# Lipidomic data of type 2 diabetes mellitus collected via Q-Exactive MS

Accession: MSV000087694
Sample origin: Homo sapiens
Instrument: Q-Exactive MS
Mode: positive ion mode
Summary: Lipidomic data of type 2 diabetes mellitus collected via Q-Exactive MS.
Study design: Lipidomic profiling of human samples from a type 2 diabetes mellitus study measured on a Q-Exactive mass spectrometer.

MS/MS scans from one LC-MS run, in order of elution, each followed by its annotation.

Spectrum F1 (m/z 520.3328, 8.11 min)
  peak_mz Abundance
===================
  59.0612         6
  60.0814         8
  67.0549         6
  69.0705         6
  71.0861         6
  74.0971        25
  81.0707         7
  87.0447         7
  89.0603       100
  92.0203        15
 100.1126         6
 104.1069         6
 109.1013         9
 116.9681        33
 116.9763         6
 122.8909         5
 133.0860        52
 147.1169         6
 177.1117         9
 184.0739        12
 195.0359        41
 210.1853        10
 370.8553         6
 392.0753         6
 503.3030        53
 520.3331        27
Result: Composition C22H50NO12+; not identified further.
Peaks: m/z 67.0549 C5H7+; m/z 69.0705 C5H9+; m/z 71.0861 C5H11+; m/z 81.0707 C6H9+; m/z 87.0447 C4H7O2+; m/z 89.0603 C4H9O2+; m/z 109.1013 C8H13+; m/z 133.0860 C6H13O3+; m/z 147.1169 C11H15+; m/z 177.1117 C8H17O4+; m/z 184.0739 C9H12O4+•; m/z 210.1853 C13H24NO+; m/z 520.3331 C22H50NO12+ precursor

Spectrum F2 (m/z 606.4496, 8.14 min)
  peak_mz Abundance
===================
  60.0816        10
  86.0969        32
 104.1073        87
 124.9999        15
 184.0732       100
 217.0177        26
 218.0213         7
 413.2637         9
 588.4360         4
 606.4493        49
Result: LPC 24:1, C32H64NO7P, [M+H]+; lysophosphatidylcholine by its class-specific fragments. The chain is known only by its carbons and double bonds.
Peaks: m/z 60.0816 C3H10N+; m/z 86.0969 C5H12N+; m/z 104.1073 C5H14NO+; m/z 124.9999 C2H6O4P+; m/z 184.0732 C5H15NO4P+; m/z 606.4493 C32H65NO7P+ precursor

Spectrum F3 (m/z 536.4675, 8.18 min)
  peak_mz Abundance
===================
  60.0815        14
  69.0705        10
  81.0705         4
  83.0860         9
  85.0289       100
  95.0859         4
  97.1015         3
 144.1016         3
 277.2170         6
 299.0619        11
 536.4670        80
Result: [M+H]+ of CAR 26:2, C33H61NO4.
Peaks: m/z 60.0815 C3H10N+; m/z 69.0705 C5H9+; m/z 83.0860 C6H11+; m/z 85.0289 C4H5O2+; m/z 95.0859 C7H11+; m/z 277.2170 C18H29O2+; m/z 536.4670 C33H62NO4+ precursor

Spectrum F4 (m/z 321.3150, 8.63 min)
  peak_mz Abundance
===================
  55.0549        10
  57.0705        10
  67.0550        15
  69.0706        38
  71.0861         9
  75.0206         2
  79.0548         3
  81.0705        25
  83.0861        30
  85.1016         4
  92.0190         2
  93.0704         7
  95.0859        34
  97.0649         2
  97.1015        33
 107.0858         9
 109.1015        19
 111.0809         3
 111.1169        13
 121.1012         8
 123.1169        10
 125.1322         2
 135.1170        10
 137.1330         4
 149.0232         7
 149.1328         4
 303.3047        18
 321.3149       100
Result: Composition C22H41O+; not identified further.
Peaks: m/z 55.0549 C4H7+; m/z 57.0705 C4H9+; m/z 67.0550 C5H7+; m/z 69.0706 C5H9+; m/z 71.0861 C5H11+; m/z 79.0548 C6H7+; m/z 81.0705 C6H9+; m/z 83.0861 C6H11+; m/z 85.1016 C6H13+; m/z 93.0704 C7H9+; m/z 95.0859 C7H11+; m/z 97.0649 C6H9O+; m/z 97.1015 C7H13+; m/z 107.0858 C8H11+; m/z 109.1015 C8H13+; m/z 111.0809 C7H11O+; m/z 111.1169 C8H15+; m/z 121.1012 C9H13+; m/z 123.1169 C9H15+; m/z 125.1322 C9H17+; m/z 135.1170 C10H15+; m/z 137.1330 C10H17+; m/z 149.1328 C11H17+; m/z 303.3047 C22H39+ (H2O lost); m/z 321.3149 C22H41O+ precursor

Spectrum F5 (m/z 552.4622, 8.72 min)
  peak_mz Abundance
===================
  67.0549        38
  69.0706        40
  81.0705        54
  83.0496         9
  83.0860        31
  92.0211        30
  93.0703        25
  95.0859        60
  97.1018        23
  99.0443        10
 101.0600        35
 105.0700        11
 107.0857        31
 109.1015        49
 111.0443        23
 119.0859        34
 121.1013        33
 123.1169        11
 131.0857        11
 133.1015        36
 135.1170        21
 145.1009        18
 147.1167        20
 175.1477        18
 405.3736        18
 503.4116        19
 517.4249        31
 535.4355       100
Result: Best ion formula, uncertain: C33H62NO5+.
Peaks: m/z 67.0549 C5H7+; m/z 69.0706 C5H9+; m/z 81.0705 C6H9+; m/z 83.0496 C5H7O+; m/z 83.0860 C6H11+; m/z 93.0703 C7H9+; m/z 95.0859 C7H11+; m/z 97.1018 C7H13+; m/z 99.0443 C5H7O2+; m/z 101.0600 C5H9O2+; m/z 105.0700 C8H9+; m/z 107.0857 C8H11+; m/z 109.1015 C8H13+; m/z 111.0443 C6H7O2+; m/z 119.0859 C9H11+; m/z 121.1013 C9H13+; m/z 123.1169 C9H15+; m/z 131.0857 C10H11+; m/z 133.1015 C10H13+; m/z 135.1170 C10H15+; m/z 145.1009 C11H13+; m/z 147.1167 C11H15+; m/z 175.1477 C13H19+; m/z 405.3736 C27H49O2+; m/z 503.4116 C32H55O4+ (CH7NO lost); m/z 535.4355 C33H59O5+ (NH3 lost)

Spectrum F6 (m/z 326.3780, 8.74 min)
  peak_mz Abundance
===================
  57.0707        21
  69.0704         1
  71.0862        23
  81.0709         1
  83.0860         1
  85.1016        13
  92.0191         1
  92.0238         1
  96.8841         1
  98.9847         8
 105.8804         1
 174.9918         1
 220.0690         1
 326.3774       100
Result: Composition C22H48N+; not identified further. Class: Organonitrogen compounds.
Peaks: m/z 57.0707 C4H9+; m/z 69.0704 C5H9+; m/z 71.0862 C5H11+; m/z 83.0860 C6H11+; m/z 85.1016 C6H13+; m/z 326.3774 C22H48N+ precursor

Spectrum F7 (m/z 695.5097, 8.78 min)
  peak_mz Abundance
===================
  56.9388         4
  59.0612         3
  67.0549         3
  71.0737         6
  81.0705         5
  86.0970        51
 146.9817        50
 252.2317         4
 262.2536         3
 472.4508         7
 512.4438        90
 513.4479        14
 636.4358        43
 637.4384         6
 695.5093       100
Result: C37H73N2NaO6P+; most likely C37H73N2O6P as [M+Na]+. No structure assigned.
Peaks: m/z 81.0705 C6H9+; m/z 86.0970 C5H12N+; m/z 146.9817 C2H5NaO4P+; m/z 472.4508 C30H59NNaO+; m/z 512.4438 C32H59NNaO2+; m/z 695.5093 C37H73N2NaO6P+ precursor

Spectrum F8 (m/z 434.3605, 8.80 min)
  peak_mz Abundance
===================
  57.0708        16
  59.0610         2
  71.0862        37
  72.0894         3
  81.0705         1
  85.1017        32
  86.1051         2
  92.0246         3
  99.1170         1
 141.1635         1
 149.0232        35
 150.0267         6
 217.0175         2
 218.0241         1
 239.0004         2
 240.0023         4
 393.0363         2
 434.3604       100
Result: C25H49NNaO3+; most likely C25H49NO3 as [M+Na]+. No structure assigned. Another ion of the same compound would help confirm this.
Peaks: m/z 57.0708 C4H9+; m/z 71.0862 C5H11+; m/z 85.1017 C6H13+; m/z 434.3604 C25H49NNaO3+ precursor

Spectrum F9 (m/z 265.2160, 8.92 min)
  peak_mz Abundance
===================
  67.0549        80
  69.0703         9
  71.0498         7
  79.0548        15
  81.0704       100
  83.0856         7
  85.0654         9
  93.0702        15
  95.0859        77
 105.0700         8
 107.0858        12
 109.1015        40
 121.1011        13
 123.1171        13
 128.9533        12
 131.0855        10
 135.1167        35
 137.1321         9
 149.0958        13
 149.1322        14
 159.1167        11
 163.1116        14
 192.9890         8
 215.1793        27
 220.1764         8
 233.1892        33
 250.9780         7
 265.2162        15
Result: Composition C17H29O2+; not identified further.
Peaks: m/z 67.0549 C5H7+; m/z 69.0703 C5H9+; m/z 71.0498 C4H7O+; m/z 79.0548 C6H7+; m/z 81.0704 C6H9+; m/z 83.0856 C6H11+; m/z 85.0654 C5H9O+; m/z 93.0702 C7H9+; m/z 95.0859 C7H11+; m/z 105.0700 C8H9+; m/z 107.0858 C8H11+; m/z 109.1015 C8H13+; m/z 121.1011 C9H13+; m/z 123.1171 C9H15+; m/z 131.0855 C10H11+; m/z 135.1167 C10H15+; m/z 137.1321 C10H17+; m/z 149.0958 C10H13O+; m/z 149.1322 C11H17+; m/z 163.1116 C11H15O+; m/z 215.1793 C16H23+ (CH6O2 lost); m/z 265.2162 C17H29O2+ precursor

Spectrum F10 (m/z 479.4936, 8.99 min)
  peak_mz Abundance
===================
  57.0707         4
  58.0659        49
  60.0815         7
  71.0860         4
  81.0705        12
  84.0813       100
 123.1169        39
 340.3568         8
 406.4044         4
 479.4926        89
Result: C31H63N2O+; most likely C31H62N2O as [M+H]+. No structure assigned.
Chance of each structure for C31H62N2O [M+H]+: 19% CCCCCCCCCCCCCCCCCCCCCC(=O)NC1CC(C)(C)NC(C)(C)C1 (in silico); 81% none of these
Peaks: m/z 57.0707 C4H9+; m/z 58.0659 C3H8N+; m/z 60.0815 C3H10N+; m/z 81.0705 C6H9+; m/z 84.0813 C5H10N+; m/z 123.1169 C9H15+; m/z 406.4044 C27H52NO+ (C4H11N lost); m/z 479.4926 C31H63N2O+ precursor

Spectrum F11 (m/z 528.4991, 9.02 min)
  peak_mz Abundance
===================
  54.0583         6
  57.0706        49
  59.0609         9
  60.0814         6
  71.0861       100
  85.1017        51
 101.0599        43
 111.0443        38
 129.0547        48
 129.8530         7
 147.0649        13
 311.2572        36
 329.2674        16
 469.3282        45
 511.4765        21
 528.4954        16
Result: C32H66NO4+; most likely C32H62O4 as [M+NH4]+. No structure assigned. Class: Fatty Acyls.
Chance of each structure for C32H62O4 [M+NH4]+: 23% bis(11-methyldodecyl) hexanedioate, CC(C)CCCCCCCCCCOC(=O)CCCCC(=O)OCCCCCCCCCCC(C)C; 6% ditridecyl hexanedioate, CCCCCCCCCCCCCOC(=O)CCCCC(=O)OCCCCCCCCCCCCC; 5% bis(3-butylnonyl) hexanedioate, CCCCCCC(CCCC)CCOC(=O)CCCCC(=O)OCCC(CCCC)CCCCCC; 66% none of these
Peaks: m/z 57.0706 C4H9+; m/z 71.0861 C5H11+; m/z 85.1017 C6H13+; m/z 101.0599 C5H9O2+; m/z 111.0443 C6H7O2+; m/z 129.0547 C6H9O3+; m/z 147.0649 C6H11O4+; m/z 528.4954 C32H66NO4+ precursor

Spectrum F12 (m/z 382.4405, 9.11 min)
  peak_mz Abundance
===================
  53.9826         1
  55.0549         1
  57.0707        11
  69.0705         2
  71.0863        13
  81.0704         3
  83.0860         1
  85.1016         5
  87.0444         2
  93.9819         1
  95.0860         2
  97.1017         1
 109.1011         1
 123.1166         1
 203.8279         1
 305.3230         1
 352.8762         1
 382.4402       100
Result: Composition C26H56N+; not identified further.
Peaks: m/z 55.0549 C4H7+; m/z 57.0707 C4H9+; m/z 69.0705 C5H9+; m/z 71.0863 C5H11+; m/z 83.0860 C6H11+; m/z 85.1016 C6H13+; m/z 97.1017 C7H13+; m/z 382.4402 C26H56N+ precursor

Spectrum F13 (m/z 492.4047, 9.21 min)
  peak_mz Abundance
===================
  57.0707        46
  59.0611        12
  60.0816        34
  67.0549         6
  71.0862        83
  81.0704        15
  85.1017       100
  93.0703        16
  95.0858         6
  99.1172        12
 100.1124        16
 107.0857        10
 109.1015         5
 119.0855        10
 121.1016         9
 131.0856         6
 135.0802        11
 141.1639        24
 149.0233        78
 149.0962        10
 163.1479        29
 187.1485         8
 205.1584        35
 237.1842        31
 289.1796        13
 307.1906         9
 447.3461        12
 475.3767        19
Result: Composition C30H54NO4+; not identified further.
Peaks: m/z 57.0707 C4H9+; m/z 67.0549 C5H7+; m/z 71.0862 C5H11+; m/z 81.0704 C6H9+; m/z 85.1017 C6H13+; m/z 93.0703 C7H9+; m/z 95.0858 C7H11+; m/z 99.1172 C7H15+; m/z 107.0857 C8H11+; m/z 109.1015 C8H13+; m/z 119.0855 C9H11+; m/z 121.1016 C9H13+; m/z 131.0856 C10H11+; m/z 135.0802 C9H11O+; m/z 141.1639 C10H21+; m/z 149.0233 C8H5O3+; m/z 149.0962 C10H13O+; m/z 163.1479 C12H19+; m/z 187.1485 C14H19+; m/z 205.1584 C14H21O+; m/z 307.1906 C18H27O4+

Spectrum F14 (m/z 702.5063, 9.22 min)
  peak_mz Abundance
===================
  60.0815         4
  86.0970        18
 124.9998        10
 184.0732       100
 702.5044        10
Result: PC 30:2, C38H72NO8P, [M+H]+; phosphatidylcholine by its class-specific fragments.
Peaks: m/z 86.0970 C5H12N+; m/z 124.9998 C2H6O4P+; m/z 184.0732 C5H15NO4P+; m/z 702.5044 C38H73NO8P+ precursor

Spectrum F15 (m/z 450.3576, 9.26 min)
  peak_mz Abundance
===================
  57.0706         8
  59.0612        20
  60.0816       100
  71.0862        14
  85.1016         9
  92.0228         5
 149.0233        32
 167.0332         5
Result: Composition C27H48NO4+; not identified further. Another ion of the same compound would help confirm this.
Peaks: m/z 57.0706 C4H9+; m/z 71.0862 C5H11+; m/z 85.1016 C6H13+; m/z 149.0233 C8H5O3+

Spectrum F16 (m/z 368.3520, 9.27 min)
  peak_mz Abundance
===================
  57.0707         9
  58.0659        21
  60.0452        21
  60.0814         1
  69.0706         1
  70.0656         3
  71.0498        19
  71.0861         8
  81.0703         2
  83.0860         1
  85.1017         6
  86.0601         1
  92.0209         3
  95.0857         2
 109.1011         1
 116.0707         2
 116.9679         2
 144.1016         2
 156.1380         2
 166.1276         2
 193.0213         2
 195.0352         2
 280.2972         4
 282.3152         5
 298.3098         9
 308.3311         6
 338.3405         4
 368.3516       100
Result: Composition C23H46NO2+; not identified further.
Peaks: m/z 57.0707 C4H9+; m/z 58.0659 C3H8N+; m/z 60.0452 C2H6NO+; m/z 60.0814 C3H10N+; m/z 69.0706 C5H9+; m/z 70.0656 C4H8N+; m/z 71.0498 C4H7O+; m/z 71.0861 C5H11+; m/z 81.0703 C6H9+; m/z 83.0860 C6H11+; m/z 85.1017 C6H13+; m/z 86.0601 C4H8NO+; m/z 95.0857 C7H11+; m/z 109.1011 C8H13+; m/z 116.0707 C5H10NO2+; m/z 144.1016 C7H14NO2+; m/z 156.1380 C9H18NO+; m/z 308.3311 C21H42N+ (C2H4O2 lost); m/z 368.3516 C23H46NO2+ precursor

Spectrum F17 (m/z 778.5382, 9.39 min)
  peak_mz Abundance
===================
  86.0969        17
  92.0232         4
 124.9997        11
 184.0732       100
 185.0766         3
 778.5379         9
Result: PC 36:6, C44H76NO8P, [M+H]+; phosphatidylcholine by its class-specific fragments. Sum composition; the individual chains are not resolved.
Peaks: m/z 86.0969 C5H12N+; m/z 124.9997 C2H6O4P+; m/z 184.0732 C5H15NO4P+; m/z 778.5379 C44H77NO8P+ precursor

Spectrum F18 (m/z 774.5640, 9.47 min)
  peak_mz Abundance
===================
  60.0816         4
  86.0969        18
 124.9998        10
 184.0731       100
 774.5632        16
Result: Composition C42H81NO9P+; not identified further.
Peaks: m/z 86.0969 C5H12N+; m/z 124.9998 C2H6O4P+; m/z 184.0731 C5H15NO4P+; m/z 774.5632 C42H81NO9P+ precursor

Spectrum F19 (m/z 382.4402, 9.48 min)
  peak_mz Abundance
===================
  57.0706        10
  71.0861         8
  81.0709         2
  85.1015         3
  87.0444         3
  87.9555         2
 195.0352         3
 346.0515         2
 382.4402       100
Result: Composition C26H56N+; not identified further. Class: Organonitrogen compounds.
Peaks: m/z 57.0706 C4H9+; m/z 71.0861 C5H11+; m/z 85.1015 C6H13+; m/z 382.4402 C26H56N+ precursor

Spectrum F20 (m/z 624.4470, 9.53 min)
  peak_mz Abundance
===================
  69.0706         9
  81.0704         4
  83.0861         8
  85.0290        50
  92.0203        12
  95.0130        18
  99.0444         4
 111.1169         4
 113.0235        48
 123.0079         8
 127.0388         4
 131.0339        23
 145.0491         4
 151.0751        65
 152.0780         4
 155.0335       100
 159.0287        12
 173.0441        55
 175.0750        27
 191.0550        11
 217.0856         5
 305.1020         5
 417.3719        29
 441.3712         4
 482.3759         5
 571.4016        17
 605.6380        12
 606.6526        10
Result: C35H62NO8+; most likely C35H58O8 as [M+NH4]+. No structure assigned.
Peaks: m/z 69.0706 C5H9+; m/z 83.0861 C6H11+; m/z 85.0290 C4H5O2+; m/z 95.0130 C5H3O2+; m/z 113.0235 C5H5O3+; m/z 127.0388 C6H7O3+; m/z 131.0339 C5H7O4+; m/z 151.0751 C9H11O2+; m/z 155.0335 C7H7O4+; m/z 159.0287 C6H7O5+; m/z 173.0441 C7H9O5+; m/z 175.0750 C11H11O2+; m/z 191.0550 C7H11O6+; m/z 217.0856 C13H13O3+; m/z 305.1020 C16H17O6+; m/z 571.4016 C35H55O6+ (2 H2O + NH3 lost)

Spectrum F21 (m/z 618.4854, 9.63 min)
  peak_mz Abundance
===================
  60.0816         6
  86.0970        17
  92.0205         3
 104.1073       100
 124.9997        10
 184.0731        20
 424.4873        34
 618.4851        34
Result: Composition C34H69NO6P+; not identified further.
Peaks: m/z 60.0816 C3H10N+; m/z 86.0970 C5H12N+; m/z 104.1073 C5H14NO+; m/z 124.9997 C2H6O4P+; m/z 184.0731 C5H15NO4P+; m/z 618.4851 C34H69NO6P+ precursor

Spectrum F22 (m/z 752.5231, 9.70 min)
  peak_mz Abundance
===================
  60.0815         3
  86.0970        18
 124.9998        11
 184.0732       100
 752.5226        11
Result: [M+H]+ of PC 34:5, C42H74NO8P (rule-based lipid annotation).
Peaks: m/z 86.0970 C5H12N+; m/z 124.9998 C2H6O4P+; m/z 184.0732 C5H15NO4P+; m/z 752.5226 C42H75NO8P+ precursor
